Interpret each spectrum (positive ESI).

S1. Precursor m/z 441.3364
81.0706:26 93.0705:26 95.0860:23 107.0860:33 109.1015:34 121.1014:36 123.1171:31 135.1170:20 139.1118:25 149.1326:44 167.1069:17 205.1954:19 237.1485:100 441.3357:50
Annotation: C29H45O3+; most likely C29H44O3 as [M+H]+. No structure assigned. Class: Prenol lipids. Energy setting: 27.5.
Annotated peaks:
  m/z 81.0706 C6H9+
  m/z 93.0705 C7H9+
  m/z 95.0860 C7H11+
  m/z 107.0860 C8H11+
  m/z 109.1015 C8H13+
  m/z 121.1014 C9H13+
  m/z 123.1171 C9H15+
  m/z 135.1170 C10H15+
  m/z 139.1118 C9H15O+
  m/z 149.1326 C11H17+
  m/z 167.1069 C10H15O2+
  m/z 205.1954 C15H25+
  m/z 237.1485 C14H21O3+
  m/z 441.3357 C29H45O3+ (precursor)

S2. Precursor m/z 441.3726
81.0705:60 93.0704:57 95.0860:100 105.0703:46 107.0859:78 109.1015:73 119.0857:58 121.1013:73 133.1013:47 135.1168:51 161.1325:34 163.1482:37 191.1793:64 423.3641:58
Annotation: C30H49O2+; most likely C30H48O2 as [M+H]+. No structure assigned. Class: Prenol lipids. Energy setting: 27.5.
Annotated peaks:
  m/z 81.0705 C6H9+
  m/z 93.0704 C7H9+
  m/z 95.0860 C7H11+
  m/z 105.0703 C8H9+
  m/z 107.0859 C8H11+
  m/z 109.1015 C8H13+
  m/z 119.0857 C9H11+
  m/z 121.1013 C9H13+
  m/z 133.1013 C10H13+
  m/z 135.1168 C10H15+
  m/z 161.1325 C12H17+
  m/z 163.1482 C12H19+
  m/z 191.1793 C14H23+
  m/z 423.3641 C30H47O+ (loss of H2O)
Ranked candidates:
  Soyaspongenol C, CC1(C)C=CC2(C)CCC3(C)C(=CCC4C5(C)CCC(O)C(C)(CO)C5CCC43C)C2C1 as [M+H]+, p=28%
  soyasapogenol B, CC1(C)CC(O)C2(C)CCC3(C)C(=CCC4C5(C)CCC(O)C(C)(CO)C5CCC43C)C2C1 as [M+H-H2O]+, p=8%
  CC1C(=O)CCC2C1(C)CCC1C2(C)CCC2(C)C3CC(C)(CO)CCC3(CO)CCC12C as [M+H-H2O]+, p=3%
  other, p=61%

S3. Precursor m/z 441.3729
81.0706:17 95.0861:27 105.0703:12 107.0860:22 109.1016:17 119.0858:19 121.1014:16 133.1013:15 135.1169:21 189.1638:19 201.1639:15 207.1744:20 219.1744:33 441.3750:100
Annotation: Precursor ion composition C30H49O2+; no structure assigned. Energy setting: 27.5.
Annotated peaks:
  m/z 81.0706 C6H9+
  m/z 95.0861 C7H11+
  m/z 105.0703 C8H9+
  m/z 107.0860 C8H11+
  m/z 109.1016 C8H13+
  m/z 119.0858 C9H11+
  m/z 121.1014 C9H13+
  m/z 133.1013 C10H13+
  m/z 135.1169 C10H15+
  m/z 189.1638 C14H21+
  m/z 201.1639 C15H21+
  m/z 207.1744 C14H23O+
  m/z 219.1744 C15H23O+
  m/z 441.3750 C30H49O2+ (precursor)

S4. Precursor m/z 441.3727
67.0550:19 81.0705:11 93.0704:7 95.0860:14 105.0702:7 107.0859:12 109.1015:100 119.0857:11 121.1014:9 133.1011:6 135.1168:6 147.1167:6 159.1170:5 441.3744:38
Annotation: Ion formula C30H49O2+; adduct and structure open. Class: Prenol lipids. Energy setting: 27.5.
Annotated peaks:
  m/z 67.0550 C5H7+
  m/z 81.0705 C6H9+
  m/z 93.0704 C7H9+
  m/z 95.0860 C7H11+
  m/z 105.0702 C8H9+
  m/z 107.0859 C8H11+
  m/z 109.1015 C8H13+
  m/z 119.0857 C9H11+
  m/z 121.1014 C9H13+
  m/z 133.1011 C10H13+
  m/z 135.1168 C10H15+
  m/z 147.1167 C11H15+
  m/z 159.1170 C12H15+
  m/z 441.3744 C30H49O2+ (precursor)
Ranked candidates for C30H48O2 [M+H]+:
  allobetulone, CC1(C)CCC23CCC4(C)C(CCC5C6(C)CCC(=O)C(C)(C)C6CCC54C)C2C1OC3, p=8%
  Betulinaldehyde, C=C(C)C1CCC2(C=O)CCC3(C)C(CCC4C5(C)CCC(O)C(C)(C)C5CCC43C)C12, p=4%
  CC1(C)CCC23CCC4(C)C(CCC5C6(C)C(=O)CCC(C)(C)C6CCC54C)C2C1OC3, p=4%
  C=C(C=O)C1CCC2(C)CCC3(C)C(CCC4C5(C)CCC(O)C(C)(C)C5CCC43C)C12, p=3%
  other, p=81%

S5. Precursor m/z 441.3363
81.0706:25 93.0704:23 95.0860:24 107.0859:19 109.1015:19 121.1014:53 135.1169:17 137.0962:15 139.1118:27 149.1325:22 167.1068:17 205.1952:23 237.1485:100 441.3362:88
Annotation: C29H45O3+; most likely C29H44O3 as [M+H]+. No structure assigned. Class: Prenol lipids. Energy setting: 27.5.
Annotated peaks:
  m/z 81.0706 C6H9+
  m/z 93.0704 C7H9+
  m/z 95.0860 C7H11+
  m/z 107.0859 C8H11+
  m/z 109.1015 C8H13+
  m/z 121.1014 C9H13+
  m/z 135.1169 C10H15+
  m/z 137.0962 C9H13O+
  m/z 139.1118 C9H15O+
  m/z 149.1325 C11H17+
  m/z 167.1068 C10H15O2+
  m/z 205.1952 C15H25+
  m/z 237.1485 C14H21O3+
  m/z 441.3362 C29H45O3+ (precursor)

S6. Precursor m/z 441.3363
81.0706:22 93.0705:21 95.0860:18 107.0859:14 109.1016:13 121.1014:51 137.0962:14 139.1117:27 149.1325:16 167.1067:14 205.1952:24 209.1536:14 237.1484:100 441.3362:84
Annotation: C29H45O3+; most likely C29H44O3 as [M+H]+. No structure assigned. Class: Prenol lipids. Energy setting: 27.5.
Annotated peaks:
  m/z 81.0706 C6H9+
  m/z 93.0705 C7H9+
  m/z 95.0860 C7H11+
  m/z 107.0859 C8H11+
  m/z 109.1016 C8H13+
  m/z 121.1014 C9H13+
  m/z 137.0962 C9H13O+
  m/z 139.1117 C9H15O+
  m/z 149.1325 C11H17+
  m/z 167.1067 C10H15O2+
  m/z 205.1952 C15H25+
  m/z 209.1536 C13H21O2+
  m/z 237.1484 C14H21O3+
  m/z 441.3362 C29H45O3+ (precursor)

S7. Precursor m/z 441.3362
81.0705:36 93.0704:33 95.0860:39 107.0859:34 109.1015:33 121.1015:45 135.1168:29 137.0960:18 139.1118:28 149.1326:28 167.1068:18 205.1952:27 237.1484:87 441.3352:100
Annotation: Level 3: related to the [M+H-H2O]+ ion of Katonic acid, CC1(C(=O)O)CCC2(C)CCC3(C)C(=CCC4C5(C)CCC(O)C(C)(C)C5CCC43C)C2C1, with +O -CH2 (+1.9793 Da). That gives C29H45O3+. The link is tentative. Energy setting: 27.5.
Annotated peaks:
  m/z 81.0705 C6H9+
  m/z 93.0704 C7H9+
  m/z 95.0860 C7H11+
  m/z 107.0859 C8H11+
  m/z 109.1015 C8H13+
  m/z 121.1015 C9H13+
  m/z 135.1168 C10H15+
  m/z 137.0960 C9H13O+
  m/z 139.1118 C9H15O+
  m/z 149.1326 C11H17+
  m/z 205.1952 C15H25+
  m/z 237.1484 C14H21O3+
  m/z 441.3352 C29H45O3+ (precursor)

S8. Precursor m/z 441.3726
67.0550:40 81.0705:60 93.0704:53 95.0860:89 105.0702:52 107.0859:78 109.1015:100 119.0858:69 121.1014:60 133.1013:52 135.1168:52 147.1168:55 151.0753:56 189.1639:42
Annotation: C30H49O2+; most likely C30H48O2 as [M+H]+. No structure assigned. Class: Prenol lipids. Energy setting: 27.5.
Annotated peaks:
  m/z 67.0550 C5H7+
  m/z 81.0705 C6H9+
  m/z 93.0704 C7H9+
  m/z 95.0860 C7H11+
  m/z 105.0702 C8H9+
  m/z 107.0859 C8H11+
  m/z 109.1015 C8H13+
  m/z 119.0858 C9H11+
  m/z 121.1014 C9H13+
  m/z 133.1013 C10H13+
  m/z 135.1168 C10H15+
  m/z 147.1168 C11H15+
  m/z 151.0753 C9H11O2+
  m/z 189.1639 C14H21+
Ranked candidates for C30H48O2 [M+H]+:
  allobetulone, CC1(C)CCC23CCC4(C)C(CCC5C6(C)CCC(=O)C(C)(C)C6CCC54C)C2C1OC3, p=8%
  Canophyllal, CC1C(=O)CCC2C1(C)CCC1C2(C)CCC2(C)C3CC(C)(C)CCC3(C=O)CCC12C, p=6%
  other, p=86%

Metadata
Organism listed for the study: Callistemon rigidus
Instrument: Q Exactive
Dataset: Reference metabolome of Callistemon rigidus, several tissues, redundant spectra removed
